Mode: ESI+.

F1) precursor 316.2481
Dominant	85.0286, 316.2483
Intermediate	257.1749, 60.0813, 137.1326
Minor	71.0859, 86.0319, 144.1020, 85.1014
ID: C17H33NO4, seen as [M+H]+: CAR 10:0. Branching and the place of the chain on the backbone are not determined. Belongs to acylcarnitine. It comes off at 3.8 min.

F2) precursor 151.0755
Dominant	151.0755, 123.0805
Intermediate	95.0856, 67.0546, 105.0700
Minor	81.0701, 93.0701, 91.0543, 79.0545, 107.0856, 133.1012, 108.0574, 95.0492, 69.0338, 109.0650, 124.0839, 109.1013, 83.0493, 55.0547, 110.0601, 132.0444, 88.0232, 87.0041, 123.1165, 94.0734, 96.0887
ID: Ion formula C9H11O2+; adduct and structure open. Possibly formed in the source. Estimated probability 1.00. It comes off at 3.7 min.

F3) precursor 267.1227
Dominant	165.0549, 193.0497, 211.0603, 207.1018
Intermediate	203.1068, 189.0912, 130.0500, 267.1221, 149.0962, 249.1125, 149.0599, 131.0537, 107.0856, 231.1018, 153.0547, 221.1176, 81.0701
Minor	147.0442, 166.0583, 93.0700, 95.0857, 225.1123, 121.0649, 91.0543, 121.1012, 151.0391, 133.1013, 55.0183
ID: Ion formula C14H19O5+; adduct and structure open. Estimated probability 1.00. It comes off at 3.7 min.

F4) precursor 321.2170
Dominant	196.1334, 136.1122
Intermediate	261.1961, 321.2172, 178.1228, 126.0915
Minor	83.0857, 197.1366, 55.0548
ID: Tentative composition C18H29N2O3+. Estimated probability 0.81. It comes off at 3.7 min.

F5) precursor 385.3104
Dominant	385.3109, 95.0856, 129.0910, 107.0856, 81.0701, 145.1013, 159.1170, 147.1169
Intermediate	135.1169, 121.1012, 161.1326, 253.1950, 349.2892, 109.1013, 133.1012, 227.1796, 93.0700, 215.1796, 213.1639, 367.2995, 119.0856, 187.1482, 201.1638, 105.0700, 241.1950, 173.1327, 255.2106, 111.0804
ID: Ion formula C26H41O2+; adduct and structure open. Likely class: Steroids and steroid derivatives. Possibly formed in the source. Estimated probability 1.00. It comes off at 3.8 min.

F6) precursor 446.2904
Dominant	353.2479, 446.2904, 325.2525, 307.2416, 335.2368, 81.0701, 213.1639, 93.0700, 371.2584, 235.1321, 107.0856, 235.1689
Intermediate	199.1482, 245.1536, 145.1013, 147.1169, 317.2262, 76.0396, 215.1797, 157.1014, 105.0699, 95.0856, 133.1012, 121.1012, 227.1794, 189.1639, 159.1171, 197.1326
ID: Assigned ions: 353.2479 C24H33O2+, 335.2368 C24H31O+, 325.2525 C23H33O+, 307.2416 C23H31+, 213.1639 C16H21+, 81.0701 C6H9+. Ion formula C26H40NO5+; adduct and structure open. Likely class: Steroids and steroid derivatives. Estimated probability 0.99. It comes off at 3.7 min.

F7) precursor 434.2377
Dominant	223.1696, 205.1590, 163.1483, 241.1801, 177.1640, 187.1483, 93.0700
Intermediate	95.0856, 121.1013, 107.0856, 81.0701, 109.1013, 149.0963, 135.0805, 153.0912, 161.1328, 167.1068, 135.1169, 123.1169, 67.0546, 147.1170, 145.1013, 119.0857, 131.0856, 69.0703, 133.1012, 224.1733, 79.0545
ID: Assigned ions: 223.1696 C14H23O2+, 205.1590 C14H21O+, 163.1483 C12H19+. Likely formula C20H32O9 ([M+NH4]+, ion C20H36NO9+). Estimated probability 0.99. It comes off at 3.7 min.

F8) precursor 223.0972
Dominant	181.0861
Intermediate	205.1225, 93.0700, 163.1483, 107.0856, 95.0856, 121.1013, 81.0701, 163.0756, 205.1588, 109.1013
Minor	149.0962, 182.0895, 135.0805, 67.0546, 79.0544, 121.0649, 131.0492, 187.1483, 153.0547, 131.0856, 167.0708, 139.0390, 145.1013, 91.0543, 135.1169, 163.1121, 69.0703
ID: Main product ions: 181.0861 C10H13O3+, 107.0856 C8H11+, 93.0700 C7H9+. Ion formula C12H15O4+; adduct and structure open. Possibly formed in the source. Estimated probability 1.00. It comes off at 3.9 min.

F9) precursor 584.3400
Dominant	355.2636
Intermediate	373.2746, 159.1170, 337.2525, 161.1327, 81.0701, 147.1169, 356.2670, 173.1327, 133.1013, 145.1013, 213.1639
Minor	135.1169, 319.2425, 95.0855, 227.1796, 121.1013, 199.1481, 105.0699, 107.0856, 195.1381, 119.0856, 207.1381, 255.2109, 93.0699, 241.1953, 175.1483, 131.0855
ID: Likely formula C30H46O10 ([M+NH4]+, ion C30H50NO10+). Estimated probability 0.94. It comes off at 3.8 min.

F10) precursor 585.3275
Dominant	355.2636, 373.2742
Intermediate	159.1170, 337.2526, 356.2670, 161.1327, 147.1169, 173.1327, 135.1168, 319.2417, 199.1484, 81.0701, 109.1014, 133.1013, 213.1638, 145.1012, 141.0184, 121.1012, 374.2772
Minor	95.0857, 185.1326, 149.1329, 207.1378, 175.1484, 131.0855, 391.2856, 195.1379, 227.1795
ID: Likely formula C30H48O11 ([M+H]+, ion C30H49O11+). Likely class: Steroids and steroid derivatives. Estimated probability 0.72. It comes off at 3.7 min.
Structure candidates for C30H48O11 [M+H]+, most likely first: hyocholate 6-O-(beta-glucuronate), CC(CCC(=O)O)C1CCC2C3C(O)C(OC4OC(C(=O)O)C(O)C(O)C4O)C4CC(O)CCC4(C)C3CCC12C 0.08; CC(CCC(=O)O)C1CCC2C3C(OC4OC(C(=O)O)C(O)C(O)C4O)C(O)C4CC(O)CCC4(C)C3CCC12C 0.06; other 0.86

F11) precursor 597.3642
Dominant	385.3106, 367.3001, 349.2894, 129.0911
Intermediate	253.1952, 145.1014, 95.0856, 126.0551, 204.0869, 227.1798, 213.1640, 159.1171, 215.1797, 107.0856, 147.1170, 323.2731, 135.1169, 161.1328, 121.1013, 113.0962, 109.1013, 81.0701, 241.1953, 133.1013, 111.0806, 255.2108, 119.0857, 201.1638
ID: Ion formula C32H53O10+; adduct and structure open. Likely class: Steroids and steroid derivatives. Estimated probability 1.00. It comes off at 3.8 min.

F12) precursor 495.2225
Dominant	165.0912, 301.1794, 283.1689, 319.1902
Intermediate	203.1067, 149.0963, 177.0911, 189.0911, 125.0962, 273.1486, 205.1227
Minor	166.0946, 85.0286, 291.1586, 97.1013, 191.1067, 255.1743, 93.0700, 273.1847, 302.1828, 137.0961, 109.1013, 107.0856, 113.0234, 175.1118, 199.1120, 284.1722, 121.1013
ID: Main product ions: 319.1902 C19H27O4+, 301.1794 C19H25O3+, 283.1689 C19H23O2+, 165.0912 C10H13O2+. Ion formula C25H35O10+; adduct and structure open. Estimated probability 0.94. It comes off at 3.7 min.

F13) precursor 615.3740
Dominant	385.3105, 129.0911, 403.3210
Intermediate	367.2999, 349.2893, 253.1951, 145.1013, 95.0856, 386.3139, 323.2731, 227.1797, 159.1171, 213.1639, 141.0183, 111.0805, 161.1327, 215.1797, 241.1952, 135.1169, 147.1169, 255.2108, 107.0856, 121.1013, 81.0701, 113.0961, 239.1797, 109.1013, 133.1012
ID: Fragment formulas: 385.3105 C26H41O2+, 129.0911 C7H13O2+. Likely formula C32H54O11 ([M+H]+, ion C32H55O11+). Likely class: Steroids and steroid derivatives. Estimated probability 0.96. It comes off at 3.8 min.

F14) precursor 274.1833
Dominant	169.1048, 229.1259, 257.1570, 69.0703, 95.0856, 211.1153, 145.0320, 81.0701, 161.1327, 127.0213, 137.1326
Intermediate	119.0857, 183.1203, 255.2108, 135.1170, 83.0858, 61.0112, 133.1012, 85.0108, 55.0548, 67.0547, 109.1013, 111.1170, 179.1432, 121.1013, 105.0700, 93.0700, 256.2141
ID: Ion formula C14H28NO2S+; adduct and structure open. Estimated probability 0.93. It comes off at 3.9 min.

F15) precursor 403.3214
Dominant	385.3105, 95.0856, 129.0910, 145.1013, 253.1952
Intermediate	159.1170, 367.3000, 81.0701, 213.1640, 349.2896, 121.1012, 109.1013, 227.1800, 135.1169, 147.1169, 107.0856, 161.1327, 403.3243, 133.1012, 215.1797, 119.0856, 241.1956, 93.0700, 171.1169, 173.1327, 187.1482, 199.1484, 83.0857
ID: Ion formula C26H43O3+; adduct and structure open. Likely class: Steroids and steroid derivatives. Estimated probability 1.00. It comes off at 3.8 min.

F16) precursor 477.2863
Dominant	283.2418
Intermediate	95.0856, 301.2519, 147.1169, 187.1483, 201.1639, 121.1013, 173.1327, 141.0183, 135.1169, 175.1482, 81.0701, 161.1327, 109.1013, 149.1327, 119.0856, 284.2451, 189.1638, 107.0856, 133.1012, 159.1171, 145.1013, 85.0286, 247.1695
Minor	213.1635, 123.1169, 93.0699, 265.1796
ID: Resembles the [M+H]+ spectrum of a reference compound (CC(C(=O)Oc1coc(CO)cc1=O)C1CCC2C3CCC4CC(O)CCC4(C)C3CC(O)C12C, m/z 489.2847); the precursor differs by -C. 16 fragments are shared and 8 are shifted. That gives C27H40O7 ([M+H]+). The formula is firmer than the structure. It comes off at 3.8 min.

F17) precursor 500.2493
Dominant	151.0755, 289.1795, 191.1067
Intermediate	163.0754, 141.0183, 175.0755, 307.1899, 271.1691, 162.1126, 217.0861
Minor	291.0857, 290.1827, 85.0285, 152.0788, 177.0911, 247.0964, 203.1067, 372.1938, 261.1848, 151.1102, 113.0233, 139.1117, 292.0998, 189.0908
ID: Fragments: 289.1795 C18H25O3+, 191.1067 C12H15O2+, 151.0755 C9H11O2+. Likely formula C24H34O10 ([M+NH4]+, ion C24H38NO10+). Estimated probability 0.99. It comes off at 3.7 min.

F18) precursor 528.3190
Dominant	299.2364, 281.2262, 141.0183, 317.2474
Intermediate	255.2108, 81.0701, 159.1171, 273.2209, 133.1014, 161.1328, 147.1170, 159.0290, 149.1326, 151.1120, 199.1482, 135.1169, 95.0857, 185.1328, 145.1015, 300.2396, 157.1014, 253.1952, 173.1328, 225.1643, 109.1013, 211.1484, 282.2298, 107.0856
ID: Likely formula C27H42O9 ([M+NH4]+, ion C27H46NO9+). Likely class: Steroids and steroid derivatives. Estimated probability 0.99. It comes off at 3.7 min.

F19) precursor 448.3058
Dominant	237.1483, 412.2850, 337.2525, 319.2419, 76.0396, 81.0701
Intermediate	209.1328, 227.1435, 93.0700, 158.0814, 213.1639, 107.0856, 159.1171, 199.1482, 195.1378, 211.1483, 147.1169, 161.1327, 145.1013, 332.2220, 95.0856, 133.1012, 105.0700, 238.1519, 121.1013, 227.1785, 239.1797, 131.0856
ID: Ion formula C26H42NO5+; adduct and structure open. Likely class: Steroids and steroid derivatives. Estimated probability 1.00. It comes off at 3.8 min.

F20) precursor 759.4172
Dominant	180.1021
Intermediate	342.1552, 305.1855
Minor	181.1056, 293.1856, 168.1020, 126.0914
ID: Not annotated. It comes off at 3.9 min.

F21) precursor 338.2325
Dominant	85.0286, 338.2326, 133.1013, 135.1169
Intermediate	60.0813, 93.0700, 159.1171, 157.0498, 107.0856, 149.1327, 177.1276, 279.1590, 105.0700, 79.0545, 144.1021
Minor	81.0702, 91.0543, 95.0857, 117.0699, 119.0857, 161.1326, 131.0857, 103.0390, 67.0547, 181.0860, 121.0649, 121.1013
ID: Level 3: CAR 12:3 | C19H31NO4 | [M+H]+. Double-bond position and branching are not determined. It comes off at 3.9 min.

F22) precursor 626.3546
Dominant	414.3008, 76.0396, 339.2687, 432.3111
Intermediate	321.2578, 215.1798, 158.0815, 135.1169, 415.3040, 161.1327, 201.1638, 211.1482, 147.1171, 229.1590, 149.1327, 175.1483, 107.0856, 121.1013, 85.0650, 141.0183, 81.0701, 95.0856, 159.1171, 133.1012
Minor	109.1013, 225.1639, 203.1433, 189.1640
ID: Fragments: 432.3111 C26H42NO4+, 414.3008 C26H40NO3+, 339.2687 C24H35O+, 76.0396 C2H6NO2+. Likely formula C32H51NO11 ([M+H]+, ion C32H52NO11+). Likely class: Steroids and steroid derivatives. Estimated probability 0.97. It comes off at 3.9 min.
Structure candidates for C32H51NO11 [M+H]+, most likely first: Glycochenodeoxycholic acid 3-glucuronide, CC(CCC(=O)NCC(=O)O)C1CCC2C3C(O)CC4CC(OC5OC(C(=O)O)C(O)C(O)C5O)CCC4(C)C3CCC12C 0.17; CC(CCC(=O)NCC(=O)O)C1CCC2C3CCC4CC(OC5OC(C(=O)O)C(O)C(O)C5O)CCC4(C)C3CC(O)C12C (in silico) 0.12; other 0.71

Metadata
Organism or sample type: Homo sapiens
MS platform: Q Exactive
Extract: methanol
Method: C18 positive ESI, Q Exactive
Clinical group: healthy
Material: urine
Dataset: Amerindians UrbanizationGradient
Accession: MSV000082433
